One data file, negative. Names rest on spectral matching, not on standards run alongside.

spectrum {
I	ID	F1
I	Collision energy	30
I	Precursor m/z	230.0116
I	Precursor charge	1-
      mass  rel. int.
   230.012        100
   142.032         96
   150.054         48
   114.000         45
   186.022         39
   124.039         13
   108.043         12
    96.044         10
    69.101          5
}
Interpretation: Ion C8H8NO5S-, likely [M-H]- of C8H9NO5S; structure open. RT = 3.1 min.
Annotated peaks: m/z 230.012 C8H8NO5S- (precursor); m/z 186.022 C7H8NO3S- (loss of CO2); m/z 150.054 C8H8NO2- (loss of SO3); m/z 142.032 C6H8NOS- (loss of C2O4); m/z 124.039 C6H6NO2-; m/z 114.000 C4H4NOS-; m/z 108.043 C6H6NO-; m/z 96.044 C5H6NO-
Candidates for C8H9NO5S [M-H]-, with the chance of each: Paracetamol sulfate, CC(=O)Nc1ccc(OS(=O)(=O)O)cc1, p=0.30; O=C(O)C1CSC2(C(=O)O)CCC(=O)N12, p=0.04; something else, p=0.66

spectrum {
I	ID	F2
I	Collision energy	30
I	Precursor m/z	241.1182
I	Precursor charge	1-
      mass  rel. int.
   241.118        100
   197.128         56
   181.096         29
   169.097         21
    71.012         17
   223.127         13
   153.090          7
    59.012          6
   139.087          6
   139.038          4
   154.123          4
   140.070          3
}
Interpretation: Composition C11H17N2O4-; not identified further. RT = 3.1 min.
Annotated peaks: m/z 241.118 C11H17N2O4- (precursor); m/z 197.128 C10H17N2O2- (loss of CO2); m/z 181.096 C9H13N2O2- (loss of C2H4O2); m/z 169.097 C8H13N2O2- (loss of C3H4O2); m/z 154.123 C9H16NO- (loss of C2HNO3); m/z 153.090 C9H13O2- (loss of C2H4N2O2); m/z 140.070 C7H10NO2-; m/z 139.087 C7H11N2O-; m/z 139.038 C7H7O3-; m/z 71.012 C3H3O2-; m/z 59.012 C2H3O2-

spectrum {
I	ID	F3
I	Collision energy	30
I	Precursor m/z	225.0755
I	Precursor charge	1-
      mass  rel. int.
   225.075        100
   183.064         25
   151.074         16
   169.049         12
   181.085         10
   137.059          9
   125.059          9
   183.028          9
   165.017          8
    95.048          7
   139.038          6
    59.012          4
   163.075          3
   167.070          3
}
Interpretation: Ion C11H13O5-, likely [M-H]- of C11H14O5; structure open. RT = 3.1 min.
Annotated peaks: m/z 225.075 C11H13O5- (precursor); m/z 183.064 C9H11O4- (loss of C2H2O); m/z 183.028 C8H7O5- (loss of C3H6); m/z 181.085 C10H13O3- (loss of CO2); m/z 169.049 C8H9O4- (loss of C3H4O); m/z 167.070 C9H11O3- (loss of C2H2O2); m/z 165.017 C8H5O4- (loss of C3H8O); m/z 163.075 C10H11O2- (loss of CH2O3); m/z 151.074 C9H11O2- (loss of C2H2O3); m/z 139.038 C7H7O3- (loss of C4H6O2); m/z 137.059 C8H9O2- (loss of C3H4O3); m/z 125.059 C7H9O2-; m/z 95.048 C6H7O-; m/z 59.012 C2H3O2-

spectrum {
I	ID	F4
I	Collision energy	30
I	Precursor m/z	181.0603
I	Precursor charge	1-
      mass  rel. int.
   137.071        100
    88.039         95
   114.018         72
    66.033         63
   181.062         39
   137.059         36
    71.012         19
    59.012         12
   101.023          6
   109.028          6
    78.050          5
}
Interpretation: Ion C8H9N2O3-, likely [M-H]- of C8H10N2O3; structure open. RT = 3.1 min.
Annotated peaks: m/z 181.062 C8H9N2O3- (precursor); m/z 137.071 C7H9N2O- (loss of CO2); m/z 114.018 C4H4NO3- (loss of C4H5N); m/z 109.028 C6H5O2- (loss of C2H4N2O); m/z 101.023 C4H5O3- (loss of C4H4N2); m/z 88.039 C3H6NO2- (loss of C5H3NO); m/z 71.012 C3H3O2-; m/z 66.033 C4H4N-; m/z 59.012 C2H3O2-
Candidates for C8H10N2O3 [M-H]-, with the chance of each: 2-(1H-pyrrole-2-carbonylamino)propanoic acid, CC(NC(=O)c1ccc[nH]1)C(=O)O, p=0.06; 2-(1H-pyrrole-3-carbonylamino)propanoic acid, CC(NC(=O)c1cc[nH]c1)C(=O)O (in silico), p=0.04; something else, p=0.90

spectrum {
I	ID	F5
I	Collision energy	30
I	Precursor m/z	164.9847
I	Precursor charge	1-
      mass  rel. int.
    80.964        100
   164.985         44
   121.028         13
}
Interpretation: Ion C4H5O5S-, likely [M-H]- of C4H6O5S; structure open. RT = 3.1 min.
Annotated peaks: m/z 164.985 C4H5O5S- (precursor); m/z 80.964 HO3S- (loss of C4H4O2)
Candidates for C4H6O5S [M-H]-, with the chance of each: 5-oxooxolane-3-sulfonic acid, O=C1CC(S(=O)(=O)O)CO1, p=0.20; 5-oxooxolane-2-sulfonic acid, O=C1CCC(S(=O)(=O)O)O1, p=0.10; 2-oxooxolane-3-sulfonic acid, O=C1OCCC1S(=O)(=O)O, p=0.04; something else, p=0.66

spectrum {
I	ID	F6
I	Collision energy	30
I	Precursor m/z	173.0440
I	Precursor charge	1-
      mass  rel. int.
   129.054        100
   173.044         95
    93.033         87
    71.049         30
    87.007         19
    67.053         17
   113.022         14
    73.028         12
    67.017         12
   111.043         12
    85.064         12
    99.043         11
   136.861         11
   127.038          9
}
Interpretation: Composition C7H9O5-; not identified further. RT = 3.1 min.
Annotated peaks: m/z 173.044 C7H9O5- (precursor); m/z 129.054 C6H9O3- (loss of CO2); m/z 127.038 C6H7O3- (loss of CH2O2); m/z 113.022 C5H5O3- (loss of C2H4O2); m/z 111.043 C6H7O2- (loss of CH2O3); m/z 99.043 C5H7O2- (loss of C2H2O3); m/z 93.033 C6H5O- (loss of CH4O4); m/z 87.007 C3H3O3- (loss of C4H6O2); m/z 85.064 C5H9O- (loss of C2O4); m/z 73.028 C3H5O2-; m/z 71.049 C4H7O-; m/z 67.053 C5H7-; m/z 67.017 C4H3O-

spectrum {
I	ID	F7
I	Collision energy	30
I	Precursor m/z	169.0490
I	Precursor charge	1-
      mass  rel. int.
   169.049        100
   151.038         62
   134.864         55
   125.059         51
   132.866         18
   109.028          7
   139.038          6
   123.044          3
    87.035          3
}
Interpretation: Composition C8H9O4-; not identified further. RT = 3.1 min.
Annotated peaks: m/z 169.049 C8H9O4- (precursor); m/z 151.038 C8H7O3- (loss of H2O); m/z 139.038 C7H7O3- (loss of CH2O); m/z 125.059 C7H9O2- (loss of CO2); m/z 123.044 C7H7O2- (loss of CH2O2); m/z 109.028 C6H5O2- (loss of C2H4O2)

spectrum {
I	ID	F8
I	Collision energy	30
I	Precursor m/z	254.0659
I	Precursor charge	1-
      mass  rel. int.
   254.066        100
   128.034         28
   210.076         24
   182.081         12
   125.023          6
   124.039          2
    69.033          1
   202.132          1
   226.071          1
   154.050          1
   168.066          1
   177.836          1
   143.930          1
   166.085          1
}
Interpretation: Composition C11H12NO6-; not identified further. RT = 3.1 min.
Annotated peaks: m/z 254.066 C11H12NO6- (precursor); m/z 226.071 C10H12NO5- (loss of CO); m/z 210.076 C10H12NO4- (loss of CO2); m/z 182.081 C9H12NO3- (loss of C2O3); m/z 168.066 C8H10NO3- (loss of C3H2O3); m/z 154.050 C7H8NO3-; m/z 128.034 C5H6NO3-; m/z 125.023 C6H5O3-; m/z 124.039 C6H6NO2-; m/z 69.033 C4H5O-

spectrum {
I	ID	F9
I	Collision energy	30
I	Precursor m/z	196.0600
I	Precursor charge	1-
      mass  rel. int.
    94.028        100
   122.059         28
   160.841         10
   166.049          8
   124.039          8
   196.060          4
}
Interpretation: Ion C9H10NO4-, likely [M-H]- of C9H11NO4; structure open. RT = 3.1 min.
Annotated peaks: m/z 196.060 C9H10NO4- (precursor); m/z 166.049 C8H8NO3- (loss of CH2O); m/z 124.039 C6H6NO2- (loss of C3H4O2); m/z 122.059 C7H8NO- (loss of C2H2O3); m/z 94.028 C5H4NO-
Candidates for C9H11NO4 [M-H]-, with the chance of each: alapyridaine, CC(C(=O)[O-])[n+]1cc(O)ccc1CO, p=0.06; 2-[2-formyl-5-(hydroxymethyl)pyrrol-1-yl]propanoic acid, CC(C(=O)O)n1c(C=O)ccc1CO (in silico), p=0.03; CCn1cc(C(=O)O)c(=O)cc1CO (in silico), p=0.03; something else, p=0.88

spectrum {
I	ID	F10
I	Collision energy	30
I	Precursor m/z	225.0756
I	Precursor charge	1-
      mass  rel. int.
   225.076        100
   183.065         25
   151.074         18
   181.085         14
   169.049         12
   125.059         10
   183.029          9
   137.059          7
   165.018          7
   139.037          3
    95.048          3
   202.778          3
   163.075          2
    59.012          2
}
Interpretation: Ion C11H13O5-, likely [M-H]- of C11H14O5; structure open. RT = 3.1 min.
Annotated peaks: m/z 225.076 C11H13O5- (precursor); m/z 183.065 C9H11O4- (loss of C2H2O); m/z 183.029 C8H7O5- (loss of C3H6); m/z 181.085 C10H13O3- (loss of CO2); m/z 169.049 C8H9O4- (loss of C3H4O); m/z 165.018 C8H5O4- (loss of C3H8O); m/z 163.075 C10H11O2- (loss of CH2O3); m/z 151.074 C9H11O2- (loss of C2H2O3); m/z 139.037 C7H7O3- (loss of C4H6O2); m/z 137.059 C8H9O2- (loss of C3H4O3); m/z 125.059 C7H9O2-; m/z 95.048 C6H7O-; m/z 59.012 C2H3O2-

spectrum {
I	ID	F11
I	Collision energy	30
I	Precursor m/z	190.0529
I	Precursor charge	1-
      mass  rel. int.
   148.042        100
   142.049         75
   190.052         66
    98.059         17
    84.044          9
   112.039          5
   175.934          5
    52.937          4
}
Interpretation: C7H13NO3S, seen as [M-H]-. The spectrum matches N-acetyl-dl-methionine, C(C)(=O)NC(CCSC)C(=O)O (MSI level 2). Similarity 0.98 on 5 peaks. RT = 3.1 min.
Annotated peaks: m/z 190.052 C7H12NO3S- (precursor); m/z 148.042 C5H10NO2S- (loss of C2H2O); m/z 142.049 C6H8NO3- (loss of CH4S); m/z 112.039 C5H6NO2- (loss of C2H6OS); m/z 98.059 C5H8NO- (loss of C2H4O2S); m/z 84.044 C4H6NO-

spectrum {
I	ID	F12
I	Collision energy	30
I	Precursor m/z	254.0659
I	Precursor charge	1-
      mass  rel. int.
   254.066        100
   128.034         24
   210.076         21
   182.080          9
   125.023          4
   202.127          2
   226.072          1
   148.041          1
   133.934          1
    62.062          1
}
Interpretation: Ion C11H12NO6-, likely [M-H]- of C11H13NO6; structure open. Class: Carboxylic acids and derivatives. RT = 3.2 min.
Annotated peaks: m/z 254.066 C11H12NO6- (precursor); m/z 210.076 C10H12NO4- (loss of CO2); m/z 182.080 C9H12NO3- (loss of C2O3); m/z 128.034 C5H6NO3-; m/z 125.023 C6H5O3-
Candidates for C11H13NO6 [M-H]-, with the chance of each: 2-[(2-methylfuran-3-carbonyl)amino]pentanedioic acid, Cc1occc1C(=O)NC(CCC(=O)O)C(=O)O, p=0.17; something else, p=0.83

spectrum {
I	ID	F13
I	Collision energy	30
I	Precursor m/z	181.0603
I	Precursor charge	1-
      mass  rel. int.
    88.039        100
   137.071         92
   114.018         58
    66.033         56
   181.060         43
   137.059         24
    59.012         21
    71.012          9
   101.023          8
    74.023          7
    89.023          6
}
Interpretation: Ion C8H9N2O3-, likely [M-H]- of C8H10N2O3; structure open. RT = 3.2 min.
Annotated peaks: m/z 181.060 C8H9N2O3- (precursor); m/z 137.071 C7H9N2O- (loss of CO2); m/z 114.018 C4H4NO3- (loss of C4H5N); m/z 101.023 C4H5O3- (loss of C4H4N2); m/z 89.023 C3H5O3- (loss of C5H4N2); m/z 88.039 C3H6NO2- (loss of C5H3NO); m/z 74.023 C2H4NO2-; m/z 71.012 C3H3O2-; m/z 66.033 C4H4N-; m/z 59.012 C2H3O2-
Candidates for C8H10N2O3 [M-H]-, with the chance of each: 2-(1H-pyrrole-2-carbonylamino)propanoic acid, CC(NC(=O)c1ccc[nH]1)C(=O)O, p=0.06; 2-(1H-pyrrole-3-carbonylamino)propanoic acid, CC(NC(=O)c1cc[nH]c1)C(=O)O (in silico), p=0.04; something else, p=0.90

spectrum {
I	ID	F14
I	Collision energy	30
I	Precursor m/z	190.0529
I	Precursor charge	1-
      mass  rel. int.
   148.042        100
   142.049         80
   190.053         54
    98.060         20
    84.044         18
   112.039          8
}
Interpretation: Putatively N-acetyl-dl-methionine (C7H13NO3S, [M-H]-): CSCCC(NC(C)=O)C(=O)O. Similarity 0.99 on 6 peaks. RT = 3.2 min.
Annotated peaks: m/z 190.053 C7H12NO3S- (precursor); m/z 148.042 C5H10NO2S- (loss of C2H2O); m/z 142.049 C6H8NO3- (loss of CH4S); m/z 112.039 C5H6NO2- (loss of C2H6OS); m/z 98.060 C5H8NO- (loss of C2H4O2S); m/z 84.044 C4H6NO-

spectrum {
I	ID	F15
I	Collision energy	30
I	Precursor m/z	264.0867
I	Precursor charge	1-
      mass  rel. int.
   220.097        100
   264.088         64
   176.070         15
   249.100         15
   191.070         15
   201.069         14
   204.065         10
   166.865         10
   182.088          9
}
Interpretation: No annotation. RT = 3.2 min

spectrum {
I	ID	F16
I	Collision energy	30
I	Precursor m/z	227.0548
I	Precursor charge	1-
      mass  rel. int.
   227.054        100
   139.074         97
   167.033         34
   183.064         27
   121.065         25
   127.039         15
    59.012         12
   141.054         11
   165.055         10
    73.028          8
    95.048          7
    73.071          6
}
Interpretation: Composition C10H11O6-; not identified further. RT = 3.2 min.
Annotated peaks: m/z 227.054 C10H11O6- (precursor); m/z 183.064 C9H11O4- (loss of CO2); m/z 167.033 C8H7O4- (loss of C2H4O2); m/z 165.055 C9H9O3- (loss of CH2O3); m/z 141.054 C7H9O3- (loss of C3H2O3); m/z 139.074 C8H11O2- (loss of C2O4); m/z 127.039 C6H7O3-; m/z 121.065 C8H9O-; m/z 95.048 C6H7O-; m/z 73.028 C3H5O2-; m/z 59.012 C2H3O2-

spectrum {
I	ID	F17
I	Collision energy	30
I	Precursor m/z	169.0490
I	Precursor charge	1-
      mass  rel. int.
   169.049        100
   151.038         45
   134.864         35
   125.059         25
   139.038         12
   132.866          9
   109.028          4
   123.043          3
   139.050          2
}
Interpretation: Composition C8H9O4-; not identified further. RT = 3.2 min.
Annotated peaks: m/z 169.049 C8H9O4- (precursor); m/z 151.038 C8H7O3- (loss of H2O); m/z 139.038 C7H7O3- (loss of CH2O); m/z 125.059 C7H9O2- (loss of CO2); m/z 123.043 C7H7O2- (loss of CH2O2); m/z 109.028 C6H5O2- (loss of C2H4O2)

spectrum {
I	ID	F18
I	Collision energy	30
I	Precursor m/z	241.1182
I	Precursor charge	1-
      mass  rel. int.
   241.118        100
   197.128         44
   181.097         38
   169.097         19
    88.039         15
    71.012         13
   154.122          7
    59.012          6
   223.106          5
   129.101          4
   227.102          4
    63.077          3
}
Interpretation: Composition C11H17N2O4-; not identified further. RT = 3.2 min.
Annotated peaks: m/z 241.118 C11H17N2O4- (precursor); m/z 227.102 C10H15N2O4- (loss of CH2); m/z 223.106 C11H15N2O3- (loss of H2O); m/z 197.128 C10H17N2O2- (loss of CO2); m/z 181.097 C9H13N2O2- (loss of C2H4O2); m/z 169.097 C8H13N2O2- (loss of C3H4O2); m/z 154.122 C9H16NO- (loss of C2HNO3); m/z 129.101 C6H13N2O-; m/z 88.039 C3H6NO2-; m/z 71.012 C3H3O2-; m/z 59.012 C2H3O2-

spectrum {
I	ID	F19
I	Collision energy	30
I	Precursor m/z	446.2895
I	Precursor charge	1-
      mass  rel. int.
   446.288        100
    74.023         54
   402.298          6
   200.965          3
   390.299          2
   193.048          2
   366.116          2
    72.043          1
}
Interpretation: Ion C26H40NO5-, likely [M-H]- of C26H41NO5; structure open. RT = 3.2 min.
Annotated peaks: m/z 446.288 C26H40NO5- (precursor); m/z 402.298 C25H40NO3- (loss of CO2); m/z 390.299 C24H40NO3- (loss of C2O2); m/z 74.023 C2H4NO2-

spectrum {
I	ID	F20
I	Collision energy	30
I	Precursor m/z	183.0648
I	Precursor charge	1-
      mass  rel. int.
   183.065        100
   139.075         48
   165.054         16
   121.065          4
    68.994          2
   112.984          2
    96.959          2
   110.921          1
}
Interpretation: Composition C9H11O4-; not identified further. RT = 3.2 min.
Annotated peaks: m/z 183.065 C9H11O4- (precursor); m/z 165.054 C9H9O3- (loss of H2O); m/z 139.075 C8H11O2- (loss of CO2); m/z 121.065 C8H9O- (loss of CH2O3)

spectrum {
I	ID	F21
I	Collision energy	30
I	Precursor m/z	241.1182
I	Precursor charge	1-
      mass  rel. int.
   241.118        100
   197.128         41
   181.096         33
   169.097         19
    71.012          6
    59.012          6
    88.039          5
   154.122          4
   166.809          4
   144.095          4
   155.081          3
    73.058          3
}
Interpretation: Composition C11H17N2O4-; not identified further. RT = 3.3 min.
Annotated peaks: m/z 241.118 C11H17N2O4- (precursor); m/z 197.128 C10H17N2O2- (loss of CO2); m/z 181.096 C9H13N2O2- (loss of C2H4O2); m/z 169.097 C8H13N2O2- (loss of C3H4O2); m/z 155.081 C7H11N2O2- (loss of C4H6O2); m/z 154.122 C9H16NO- (loss of C2HNO3); m/z 88.039 C3H6NO2-; m/z 71.012 C3H3O2-; m/z 59.012 C2H3O2-

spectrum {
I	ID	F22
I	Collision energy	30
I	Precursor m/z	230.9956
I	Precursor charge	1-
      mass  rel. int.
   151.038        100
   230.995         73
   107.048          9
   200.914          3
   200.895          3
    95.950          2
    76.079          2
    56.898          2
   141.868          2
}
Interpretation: Ion C8H7O6S-, likely [M-H]- of C8H8O6S; structure open. RT = 3.3 min.
Annotated peaks: m/z 230.995 C8H7O6S- (precursor); m/z 151.038 C8H7O3- (loss of SO3); m/z 107.048 C7H7O-
Candidates for C8H8O6S [M-H]-, with the chance of each: 2-[4-(sulfooxy)phenyl]acetic acid, O=C(O)Cc1ccc(OS(=O)(=O)O)cc1, p=0.20; 3-Hydroxyphenylaceitic acid sulfate, O=C(O)Cc1cccc(OS(=O)(=O)O)c1, p=0.04; something else, p=0.76

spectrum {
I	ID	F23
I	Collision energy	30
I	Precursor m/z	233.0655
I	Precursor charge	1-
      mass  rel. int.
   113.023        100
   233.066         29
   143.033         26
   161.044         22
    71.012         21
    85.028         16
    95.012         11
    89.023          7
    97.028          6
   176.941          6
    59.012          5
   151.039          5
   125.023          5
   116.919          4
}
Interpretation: Composition C9H13O7-; not identified further. RT = 3.3 min.
Annotated peaks: m/z 233.066 C9H13O7- (precursor); m/z 161.044 C6H9O5- (loss of C3H4O2); m/z 151.039 C8H7O3- (loss of CH6O4); m/z 143.033 C6H7O4- (loss of C3H6O3); m/z 125.023 C6H5O3-; m/z 113.023 C5H5O3-; m/z 97.028 C5H5O2-; m/z 95.012 C5H3O2-; m/z 89.023 C3H5O3-; m/z 85.028 C4H5O2-; m/z 71.012 C3H3O2-; m/z 59.012 C2H3O2-

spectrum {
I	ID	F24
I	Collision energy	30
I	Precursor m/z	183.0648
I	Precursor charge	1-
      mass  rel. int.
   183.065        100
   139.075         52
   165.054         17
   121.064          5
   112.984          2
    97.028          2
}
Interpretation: Composition C9H11O4-; not identified further. RT = 3.3 min.
Annotated peaks: m/z 183.065 C9H11O4- (precursor); m/z 165.054 C9H9O3- (loss of H2O); m/z 139.075 C8H11O2- (loss of CO2); m/z 121.064 C8H9O- (loss of CH2O3)

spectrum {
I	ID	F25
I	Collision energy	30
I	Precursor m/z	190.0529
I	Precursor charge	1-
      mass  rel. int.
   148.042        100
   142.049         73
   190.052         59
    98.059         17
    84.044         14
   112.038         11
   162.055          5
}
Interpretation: Putatively N-acetyl-dl-methionine (C7H13NO3S, [M-H]-): CSCCC(NC(C)=O)C(=O)O. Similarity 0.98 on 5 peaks. RT = 3.3 min.
Annotated peaks: m/z 190.052 C7H12NO3S- (precursor); m/z 148.042 C5H10NO2S- (loss of C2H2O); m/z 142.049 C6H8NO3- (loss of CH4S); m/z 112.038 C5H6NO2- (loss of C2H6OS); m/z 98.059 C5H8NO- (loss of C2H4O2S); m/z 84.044 C4H6NO-

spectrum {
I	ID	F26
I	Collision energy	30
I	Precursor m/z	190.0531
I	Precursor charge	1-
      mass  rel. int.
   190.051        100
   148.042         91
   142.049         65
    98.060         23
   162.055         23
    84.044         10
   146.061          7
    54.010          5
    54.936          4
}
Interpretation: No annotation. RT = 3.4 min

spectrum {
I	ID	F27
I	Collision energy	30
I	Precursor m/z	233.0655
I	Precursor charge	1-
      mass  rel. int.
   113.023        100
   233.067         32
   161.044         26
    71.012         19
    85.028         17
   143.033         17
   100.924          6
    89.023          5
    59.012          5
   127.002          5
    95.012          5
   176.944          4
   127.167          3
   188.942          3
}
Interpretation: Composition C9H13O7-; not identified further. RT = 3.4 min.
Annotated peaks: m/z 233.067 C9H13O7- (precursor); m/z 161.044 C6H9O5- (loss of C3H4O2); m/z 143.033 C6H7O4- (loss of C3H6O3); m/z 127.002 C5H3O4-; m/z 113.023 C5H5O3-; m/z 95.012 C5H3O2-; m/z 89.023 C3H5O3-; m/z 85.028 C4H5O2-; m/z 71.012 C3H3O2-; m/z 59.012 C2H3O2-

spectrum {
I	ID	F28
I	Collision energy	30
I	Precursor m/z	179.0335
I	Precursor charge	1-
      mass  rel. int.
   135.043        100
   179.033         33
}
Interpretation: Ion C9H7O4-, likely [M-H]- of C9H8O4; structure open. RT = 3.4 min.
Annotated peaks: m/z 179.033 C9H7O4- (precursor); m/z 135.043 C8H7O2- (loss of CO2)

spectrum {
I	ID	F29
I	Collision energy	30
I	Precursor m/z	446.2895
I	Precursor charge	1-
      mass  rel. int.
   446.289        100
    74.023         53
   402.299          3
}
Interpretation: Ion C26H40NO5-, likely [M-H]- of C26H41NO5; structure open. RT = 3.4 min.
Annotated peaks: m/z 446.289 C26H40NO5- (precursor); m/z 402.299 C25H40NO3- (loss of CO2); m/z 74.023 C2H4NO2-
Candidates for C26H41NO5 [M-H]-, with the chance of each: 7-oxo-glycolithocholate, CC(CCC(=O)NCC(=O)O)C1CCC2C3C(=O)CC4CC(O)CCC4(C)C3CCC12C, p=0.20; CC(CCC(=O)NCC(=O)O)C1CCC2C3CCC4CC(=O)CCC4(C)C3CC(O)C12C (in silico), p=0.05; something else, p=0.75

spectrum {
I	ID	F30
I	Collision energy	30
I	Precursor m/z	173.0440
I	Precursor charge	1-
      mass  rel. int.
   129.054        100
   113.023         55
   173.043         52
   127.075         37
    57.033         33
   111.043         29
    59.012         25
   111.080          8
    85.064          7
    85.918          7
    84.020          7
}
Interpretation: Composition C7H9O5-; not identified further. RT = 3.5 min.
Annotated peaks: m/z 173.043 C7H9O5- (precursor); m/z 129.054 C6H9O3- (loss of CO2); m/z 113.023 C5H5O3- (loss of C2H4O2); m/z 111.043 C6H7O2- (loss of CH2O3); m/z 85.064 C5H9O- (loss of C2O4); m/z 59.012 C2H3O2-; m/z 57.033 C3H5O-

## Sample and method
Organism: Homo sapiens
Acquired on: Thermo Q Exactive Plus Orbitrap
Time: time point 13
Method: HILIC, negative mode
Material: jejunum lumen supernatant
Sample: factor: Time point 13
Data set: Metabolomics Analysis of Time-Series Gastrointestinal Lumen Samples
